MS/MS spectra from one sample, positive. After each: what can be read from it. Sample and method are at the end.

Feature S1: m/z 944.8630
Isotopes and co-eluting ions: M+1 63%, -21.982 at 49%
strong (>30%): 95.085 [C7H11+] 673.610 [C44H81O4+] 645.579 [C42H77O4+] 81.070 [C6H9+] 69.070 [C5H9+] 83.085 [C6H11+] 97.101 [C7H13+] 659.595 [C43H79O4+] 109.101 [C8H13+] 121.101 [C9H13+] 135.117 [C10H15+] 561.488 [C36H65O4+] 575.503 [C37H67O4+] 67.054 [C5H7+] 589.520 71.086 [C5H11+]
medium (5-30%): 93.070 [C7H9+] 123.117 [C9H15+] 111.117 [C8H15+] 563.498 107.085 [C8H11+] 149.133 [C11H17+]
Annotation?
The ion is C60H114NO6+. Likely class: Glycerolipids. (p = 0.99). Eluted at 1635 s. Collision energy 30.

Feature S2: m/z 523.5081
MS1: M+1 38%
strong (>30%): 57.070 [C4H9+] 71.085 [C5H11+] 85.101 [C6H13+] 57.034 [C3H5O+]
medium (5-30%): 523.509 [C34H67O3+ precursor] 95.085 [C7H11+] 99.116 [C7H15+]
weak (<5%): 92.012
What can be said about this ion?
Tentative composition C34H67O3+. (p = 0.62). Eluted at 1637 s. Collision energy 30.

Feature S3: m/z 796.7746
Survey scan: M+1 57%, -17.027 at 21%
strong (>30%): 71.085 [C5H11+] 57.070 [C4H9+] 85.101 [C6H13+] 523.511 57.034 [C3H5O+]
medium (5-30%): 537.511 95.085 [C7H11+] 81.069 [C6H9+] 99.116 [C7H15+] 551.506 109.101 [C8H13+] 83.085 [C6H11+] 69.070 [C5H9+] 406.251 239.236 [C16H31O+] 123.117 [C9H15+]
weak (<5%): 97.101 [C7H13+]
What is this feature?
C50H102NO5+; most likely C50H98O5 as [M+NH4]+. No structure assigned. Likely class: Glycerolipids. (p = 0.99). Eluted at 1637 s. Collision energy 30.

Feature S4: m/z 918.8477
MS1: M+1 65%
strong (>30%): 619.564 [C40H75O4+] 95.085 [C7H11+] 81.070 [C6H9+] 83.085 [C6H11+] 69.070 [C5H9+] 97.101 [C7H13+] 109.101 [C8H13+] 617.550 [C40H73O4+] 71.085 [C5H11+] 67.054 [C5H7+] 121.101 [C9H13+] 645.578 [C42H77O4+] 85.101 [C6H13+] 591.537 123.116 [C9H15+]
medium (5-30%): 563.501 [C36H67O4+] 647.600 135.116 [C10H15+] 631.567 535.474 605.549 [C39H73O4+] 603.531 [C39H71O4+]
Best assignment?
The ion is C58H112NO6+. Likely class: Glycerolipids. (p = 1.00). Eluted at 1639 s. Collision energy 30.

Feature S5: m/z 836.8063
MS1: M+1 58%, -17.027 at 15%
strong (>30%): 71.085 [C5H11+] 85.101 [C6H13+] 563.540 [C37H71O3+] 83.085 [C6H11+] 69.070 [C5H9+] 97.101 [C7H13+] 537.523 [C35H69O3+]
medium (5-30%): 95.086 [C7H11+] 81.070 [C6H9+] 111.117 [C8H15+] 577.519 109.101 [C8H13+] 551.501 [C35H67O4+] 67.054 [C5H7+] 99.116 [C7H15+] 239.237 92.008 125.132 [C9H17+] 123.116 [C9H15+] 135.117 [C10H15+]
weak (<5%): 265.251 [C18H33O+]
What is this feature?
C53H106NO5+; most likely C53H102O5 as [M+NH4]+. No structure assigned. Likely class: Glycerolipids. (p = 0.98). Eluted at 1649 s. Collision energy 30.

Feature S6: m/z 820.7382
strong (>30%): 549.487 [C35H65O4+] 71.085 [C5H11+] 57.070 [C4H9+] 85.101 [C6H13+] 547.470 [C35H63O4+] 95.085 [C7H11+] 81.070 [C6H9+]
medium (5-30%): 83.085 [C6H11+] 69.070 [C5H9+] 57.034 [C3H5O+] 97.101 [C7H13+] 109.101 [C8H13+] 135.116 [C10H15+] 67.054 [C5H7+] 237.221 [C16H29O+] 111.117 [C8H15+] 121.101 [C9H13+] 219.211 [C16H27+] 123.117 [C9H15+] 239.236 [C16H31O+] 93.070 [C7H9+] 578.520
Identity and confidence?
C51H98NO6+; most likely C51H94O6 as [M+NH4]+. No structure assigned. Likely class: Glycerolipids. (p = 0.99). Eluted at 1653 s. Collision energy 30.

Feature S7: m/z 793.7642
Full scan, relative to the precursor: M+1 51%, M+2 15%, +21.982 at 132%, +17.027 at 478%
strong (>30%): 71.085 [C5H11+] 57.070 [C4H9+] 85.101 [C6H13+]
medium (5-30%): 57.034 [C3H5O+] 537.524 [C35H69O3+] 95.086 [C7H11+] 551.503 [C35H67O4+] 521.457 81.070 [C6H9+] 123.117 [C9H15+] 69.070 [C5H9+] 97.101 [C7H13+] 109.101 [C8H13+] 83.085 [C6H11+] 239.238
weak (<5%): 67.054 [C5H7+] 271.025 99.117 [C7H15+] 696.062 425.741 352.147
Annotation?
C51H101O5+; most likely C51H100O5 as [M+H]+. No structure assigned. Likely class: Glycerolipids. (p = 0.93). Eluted at 1656 s. Collision energy 30.

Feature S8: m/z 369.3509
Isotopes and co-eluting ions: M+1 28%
strong (>30%): 369.350 [C27H45+ precursor] 147.117 [C11H15+] 161.131 [C12H17+] 109.101 [C8H13+] 135.116 [C10H15+] 81.070 [C6H9+] 95.086 [C7H11+] 149.133
medium (5-30%): 92.011 175.148 [C13H19+] 229.195 [C17H25+] 83.085 [C6H11+] 133.101 [C10H13+] 163.148 [C12H19+] 121.101 [C9H13+] 215.180 [C16H23+] 69.070 [C5H9+] 123.117 [C9H15+] 93.070 [C7H9+] 97.101 [C7H13+] 257.226 [C19H29+] 203.180 [C15H23+]
Annotation?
The ion is C27H45+. Likely class: Steroids and steroid derivatives. (p = 1.00). Eluted at 1657 s. Collision energy 30.

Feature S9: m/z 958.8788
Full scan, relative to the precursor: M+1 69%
strong (>30%): 659.595 [C43H79O4+] 575.500 95.085 [C7H11+] 687.626 [C45H83O4+] 81.070 [C6H9+] 83.085 [C6H11+] 69.070 [C5H9+] 97.101 [C7H13+] 67.054 [C5H7+] 109.101 [C8H13+]
medium (5-30%): 121.101 [C9H13+] 135.117 [C10H15+] 603.532 [C39H71O4+] 123.116 [C9H15+] 111.117 [C8H15+] 149.132 [C11H17+] 265.252 [C18H33O+] 93.069 [C7H9+] 577.520 107.085 [C8H11+] 71.085 [C5H11+] 685.608
Which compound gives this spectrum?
[M+NH4]+ of TG 58:3, C61H112O6 (rule-based lipid annotation). Eluted at 1657 s. Collision energy 30.

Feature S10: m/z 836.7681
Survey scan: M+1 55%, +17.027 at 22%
strong (>30%): 71.085 [C5H11+] 85.101 [C6H13+] 563.495 95.085 [C7H11+]
medium (5-30%): 83.085 [C6H11+] 577.511 97.101 [C7H13+] 81.070 [C6H9+] 69.070 [C5H9+] 109.101 [C8H13+] 549.482 92.011 551.497 537.498 123.116 [C9H15+] 67.054 [C5H7+] 565.529 135.116 [C10H15+] 99.116 [C7H15+] 535.502 121.101 [C9H13+] 91.999
Best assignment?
C52H102NO6+; most likely C52H98O6 as [M+NH4]+. No structure assigned. Likely class: Glycerolipids. (p = 0.94). Eluted at 1662 s. Collision energy 30.

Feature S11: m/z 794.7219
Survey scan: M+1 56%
strong (>30%): 57.070 [C4H9+] 71.085 [C5H11+] 85.101 [C6H13+] 57.034 [C3H5O+]
medium (5-30%): 92.011 95.085 [C7H11+] 538.524 72.089 69.070 [C5H9+] 109.101 [C8H13+] 521.453 [C33H61O4+] 81.070 [C6H9+] 552.503 523.469 [C33H63O4+] 83.085 [C6H11+] 549.480 86.104 88.112 99.116 [C7H15+] 58.073 351.695 310.124
What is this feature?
Tentative composition C49H96NO6+. Eluted at 1662 s. Collision energy 30.

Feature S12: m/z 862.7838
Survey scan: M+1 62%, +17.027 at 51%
strong (>30%): 95.085 [C7H11+] 81.070 [C6H9+] 71.085 [C5H11+] 83.085 [C6H11+] 97.101 [C7H13+] 85.101 [C6H13+] 69.070 [C5H9+] 121.101 [C9H13+] 109.101 [C8H13+] 563.498 135.116 [C10H15+] 67.054 [C5H7+] 92.012
medium (5-30%): 88.112 123.116 [C9H15+] 149.132 [C11H17+] 92.006 603.538 265.251 [C18H33O+] 575.508 93.069 [C7H9+] 591.529
What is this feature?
The ion is C54H104NO6+. Likely class: Glycerolipids. (p = 1.00). Eluted at 1662 s. Collision energy 30.

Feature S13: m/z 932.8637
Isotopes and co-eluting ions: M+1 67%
strong (>30%): 633.578 [C41H77O4+] 95.085 [C7H11+] 659.595 [C43H79O4+] 81.070 [C6H9+] 549.487 [C35H65O4+] 83.085 [C6H11+] 97.101 [C7H13+] 69.070 [C5H9+] 661.608 109.101 [C8H13+] 71.085 [C5H11+] 67.054 [C5H7+] 577.521 85.101 [C6H13+] 603.533 [C39H71O4+] 121.101 [C9H13+]
medium (5-30%): 111.117 [C8H15+] 135.117 [C10H15+] 123.116 [C9H15+] 631.563 [C41H75O4+] 605.547 [C39H73O4+] 93.069 [C7H9+]
Identity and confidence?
The ion is C59H114NO6+. Likely class: Glycerolipids. (p = 1.00). Eluted at 1664 s. Collision energy 30.

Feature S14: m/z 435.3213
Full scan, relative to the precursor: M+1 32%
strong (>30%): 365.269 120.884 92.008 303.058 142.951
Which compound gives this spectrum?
Unassigned. Eluted at 1670 s. Collision energy 30.

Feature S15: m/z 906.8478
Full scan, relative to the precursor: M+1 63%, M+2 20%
strong (>30%): 605.549 [C39H73O4+] 607.562 95.085 [C7H11+] 71.085 [C5H11+] 633.577 81.070 [C6H9+] 577.519 [C37H69O4+] 97.101 [C7H13+] 109.101 [C8H13+]
medium (5-30%): 83.085 [C6H11+] 85.101 [C6H13+] 69.070 [C5H9+] 67.054 [C5H7+] 123.116 [C9H15+] 111.117 [C8H15+] 135.116 [C10H15+] 121.101 [C9H13+] 265.252 [C18H33O+] 92.011 137.132 [C10H17+] 267.267 [C18H35O+] 93.069 [C7H9+]
Best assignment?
triacylglycerol; TG 54:1; C57H108O6; [M+NH4]+. Eluted at 1671 s. Collision energy 30.

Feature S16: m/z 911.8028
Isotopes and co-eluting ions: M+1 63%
strong (>30%): 911.792 [C57H108NaO6+ precursor]
medium (5-30%): 627.530 [C39H72NaO4+] 95.085 [C7H11+] 92.013 71.085 [C5H11+] 81.069 [C6H9+] 85.101 [C6H13+] 92.006 605.542 629.546 556.691 206.006 263.887 263.857
What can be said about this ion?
Tentative composition C57H108NaO6+. Eluted at 1672 s. Collision energy 30.

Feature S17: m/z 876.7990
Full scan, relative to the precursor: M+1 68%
strong (>30%): 577.516 [C37H69O4+] 71.085 [C5H11+] 603.532 [C39H71O4+] 85.101 [C6H13+] 95.085 [C7H11+] 83.085 [C6H11+]
medium (5-30%): 92.011 69.070 [C5H9+] 81.070 [C6H9+] 97.101 [C7H13+] 74.096 135.117 [C10H15+] 121.101 [C9H13+] 575.502 [C37H67O4+] 88.112 109.101 [C8H13+] 265.253 [C18H33O+] 605.547 [C39H73O4+] 588.831 92.006 631.246 123.117 [C9H15+]
What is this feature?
The ion is C55H106NO6+. Likely class: Glycerolipids. (p = 0.98). Eluted at 1676 s. Collision energy 30.

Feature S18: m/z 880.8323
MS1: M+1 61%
strong (>30%): 579.532 [C37H71O4+] 607.562 [C39H75O4+] 71.085 [C5H11+] 95.085 [C7H11+] 85.101 [C6H13+]
medium (5-30%): 81.070 [C6H9+] 109.101 [C8H13+] 83.085 [C6H11+] 551.502 [C35H67O4+] 97.101 [C7H13+] 67.054 [C5H7+] 123.116 [C9H15+] 69.070 [C5H9+] 239.236 [C16H31O+] 111.117 [C8H15+] 267.267 [C18H35O+] 137.132 [C10H17+] 593.545
weak (<5%): 92.011
What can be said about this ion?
[M+NH4]+ of TG 52:0, C55H106O6 (rule-based lipid annotation). Eluted at 1678 s. Collision energy 30.

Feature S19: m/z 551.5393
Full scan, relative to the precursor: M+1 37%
strong (>30%): 57.070 [C4H9+] 71.085 [C5H11+] 85.101 [C6H13+] 57.034 [C3H5O+]
medium (5-30%): 92.009 83.085 [C6H11+] 95.085 [C7H11+] 109.101 [C8H13+] 81.070 [C6H9+]
weak (<5%): 67.054 [C5H7+]
Best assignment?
Formula C36H70O3 ([M+H]+), rings plus double bonds: 2. No structure assigned. Eluted at 1681 s. Collision energy 30.

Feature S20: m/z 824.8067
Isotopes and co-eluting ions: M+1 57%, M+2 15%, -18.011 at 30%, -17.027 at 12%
strong (>30%): 71.085 [C5H11+] 85.101 [C6H13+] 551.511
medium (5-30%): 95.085 [C7H11+] 83.085 [C6H11+] 239.236 [C16H31O+] 92.011 81.070 [C6H9+] 109.101 [C8H13+] 123.116 [C9H15+] 537.524 [C35H69O3+] 69.070 [C5H9+] 97.101 [C7H13+] 99.117 [C7H15+] 565.514 67.054 [C5H7+]
weak (<5%): 553.504 516.019 267.776 550.485 565.985
Which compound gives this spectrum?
C52H106NO5+; most likely C52H102O5 as [M+NH4]+. No structure assigned. Likely class: Glycerolipids. (p = 0.93). Eluted at 1682 s. Collision energy 30.

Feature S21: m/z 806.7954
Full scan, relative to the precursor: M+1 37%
strong (>30%): 283.263 [C18H35O2+]
medium (5-30%): 550.555 [C36H72NO2+] 535.472 92.012 92.006 547.471 306.865 718.722 [C51H92N+] 458.747 488.664
weak (<5%): 718.610
Which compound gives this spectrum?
The ion is C52H104NO4+. This ion alone may not settle the call. (p = 0.90). Eluted at 1682 s. Collision energy 30.

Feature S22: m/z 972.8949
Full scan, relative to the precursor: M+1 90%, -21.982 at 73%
strong (>30%): 81.070 [C6H9+] 95.085 [C7H11+] 701.642 [C46H85O4+] 687.625 [C45H83O4+] 69.070 [C5H9+] 92.009 673.612 [C44H81O4+] 589.517 [C38H69O4+] 575.497 135.117 [C10H15+] 109.101 [C8H13+] 97.101 [C7H13+] 838.145 79.054 [C6H7+] 107.086 [C8H11+] 123.117 [C9H15+]
medium (5-30%): 277.858
Identity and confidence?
triacylglycerol; TG 59:3; C62H114O6; [M+NH4]+. Eluted at 1682 s. Collision energy 30.

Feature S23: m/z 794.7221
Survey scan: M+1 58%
strong (>30%): 521.455 [C33H61O4+] 523.471 [C33H63O4+] 549.485 [C35H65O4+] 109.101 [C8H13+] 57.070 [C4H9+] 95.085 [C7H11+] 71.085 [C5H11+] 83.085 [C6H11+] 81.070 [C6H9+]
medium (5-30%): 97.101 [C7H13+] 85.101 [C6H13+] 92.012 67.054 [C5H7+] 69.070 [C5H9+] 111.117 [C8H15+] 535.468 92.007 123.116 [C9H15+] 137.133 [C10H17+] 572.000 330.915 127.921
What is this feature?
[M+NH4]+ of TG 46:1, C49H92O6 (rule-based lipid annotation). Eluted at 1683 s. Collision energy 30.

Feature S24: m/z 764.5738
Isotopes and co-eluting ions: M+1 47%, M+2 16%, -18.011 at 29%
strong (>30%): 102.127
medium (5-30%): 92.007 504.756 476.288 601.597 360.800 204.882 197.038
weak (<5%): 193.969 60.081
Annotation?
No confident match or formula. Eluted at 1684 s. Collision energy 30.

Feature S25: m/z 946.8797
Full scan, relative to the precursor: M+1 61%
strong (>30%): 563.501 [C36H67O4+] 95.085 [C7H11+] 81.070 [C6H9+] 673.614 83.085 [C6H11+] 647.597 [C42H79O4+] 675.627 [C44H83O4+] 109.101 [C8H13+] 97.101 [C7H13+] 69.070 [C5H9+] 67.054 [C5H7+] 71.085 [C5H11+] 111.117 [C8H15+] 687.622 85.101 [C6H13+] 661.605 659.592
medium (5-30%): 121.101 [C9H13+] 135.116 [C10H15+] 577.518 [C37H69O4+] 123.116 [C9H15+] 549.487 [C35H65O4+]
Identity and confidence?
The ion is C60H116NO6+. Likely class: Glycerolipids. (p = 0.98). Eluted at 1686 s. Collision energy 30.

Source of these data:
Organism or sample type: Mus musculus
Mass spectrometer: Thermo Q Exactive Orbitrap
Material: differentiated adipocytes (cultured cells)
Treatment: even-chain fatty acid mix (FA 16:0, FA 16:1(9Z))
Genotype: wild type
Dose: 100 uM
Time: 96 h
Strain: 3T3-L1
Dataset: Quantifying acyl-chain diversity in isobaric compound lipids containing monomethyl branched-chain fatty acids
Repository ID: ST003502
